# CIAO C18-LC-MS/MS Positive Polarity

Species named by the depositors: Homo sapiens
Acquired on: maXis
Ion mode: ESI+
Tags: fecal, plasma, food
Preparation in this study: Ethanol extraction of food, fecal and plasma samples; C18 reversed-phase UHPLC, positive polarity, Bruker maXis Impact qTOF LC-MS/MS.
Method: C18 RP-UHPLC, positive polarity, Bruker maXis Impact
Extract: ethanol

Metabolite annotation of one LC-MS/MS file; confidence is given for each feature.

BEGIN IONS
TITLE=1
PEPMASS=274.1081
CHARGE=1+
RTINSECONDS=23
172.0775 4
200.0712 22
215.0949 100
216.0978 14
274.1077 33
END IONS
Ion formula probably C15H16NO4+. Confidence 0.64.

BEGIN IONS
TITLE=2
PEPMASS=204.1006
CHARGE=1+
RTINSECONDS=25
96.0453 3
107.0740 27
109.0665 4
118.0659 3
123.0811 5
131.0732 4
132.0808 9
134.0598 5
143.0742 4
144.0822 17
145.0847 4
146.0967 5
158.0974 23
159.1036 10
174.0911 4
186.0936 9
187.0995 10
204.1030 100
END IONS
Composition C12H14NO2+; not identified further. Confidence 0.99.
Candidates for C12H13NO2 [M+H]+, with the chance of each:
- Cc1ccc(Cc2ccc(CO)o2)cn1 (in silico) (0.11)
- other (0.89)

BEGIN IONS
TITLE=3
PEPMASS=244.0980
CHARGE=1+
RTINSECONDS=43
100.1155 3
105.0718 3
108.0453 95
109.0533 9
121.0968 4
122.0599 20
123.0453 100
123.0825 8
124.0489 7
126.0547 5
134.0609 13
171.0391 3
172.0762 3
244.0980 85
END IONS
Ion C14H14NO3+, likely [M+H]+ of C14H13NO3; structure open. Confidence 0.80.

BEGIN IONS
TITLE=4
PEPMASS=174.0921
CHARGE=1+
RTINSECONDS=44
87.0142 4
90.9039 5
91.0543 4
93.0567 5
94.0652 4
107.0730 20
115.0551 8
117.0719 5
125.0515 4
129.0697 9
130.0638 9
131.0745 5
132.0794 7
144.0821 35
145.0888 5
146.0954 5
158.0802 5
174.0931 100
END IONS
Composition C11H12NO+; not identified further. Confidence 0.99.
Candidates, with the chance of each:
- C[n+]1cccc(Cc2ccco2)c1 as [M]+ (in silico) (0.06)
- 5-(furan-2-ylmethyl)-2-methylpyridine, Cc1ccc(Cc2ccco2)cn1 as [M+H]+ (0.04)
- other (0.90)

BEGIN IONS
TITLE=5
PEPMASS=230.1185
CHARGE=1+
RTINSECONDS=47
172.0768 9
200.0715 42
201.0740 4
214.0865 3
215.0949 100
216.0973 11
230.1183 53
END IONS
Assigned ions: 200.0715 C12H10NO2+, 172.0768 C11H10NO+. Ion C14H16NO2+, likely [M+H]+ of C14H15NO2; structure open. Confidence 0.98.

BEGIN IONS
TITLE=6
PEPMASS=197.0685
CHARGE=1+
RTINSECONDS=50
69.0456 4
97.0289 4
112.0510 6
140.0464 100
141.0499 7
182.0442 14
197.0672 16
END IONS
Fragments: 140.0464 C5H6N3O2+, 112.0510 C4H6N3O+. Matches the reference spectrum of 1,7-dimethyluric acid. Formula C7H8N4O3, ion [M+H]+, structure Cn1c(=O)[nH]c2[nH]c(=O)n(C)c2c1=O.

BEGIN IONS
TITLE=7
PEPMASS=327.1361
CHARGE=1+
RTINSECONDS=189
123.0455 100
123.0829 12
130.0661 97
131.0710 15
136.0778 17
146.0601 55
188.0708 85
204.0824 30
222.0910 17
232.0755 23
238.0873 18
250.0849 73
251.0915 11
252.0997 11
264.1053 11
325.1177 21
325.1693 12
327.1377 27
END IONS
Composition C18H19N2O4+; not identified further. Confidence 0.96.

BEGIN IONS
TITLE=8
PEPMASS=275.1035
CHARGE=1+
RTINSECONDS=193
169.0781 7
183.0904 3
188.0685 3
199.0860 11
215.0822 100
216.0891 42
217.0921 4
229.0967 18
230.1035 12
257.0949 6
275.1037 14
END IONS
Ion C14H15N2O4+, likely [M+H]+ of C14H14N2O4; structure open. Confidence 0.77.
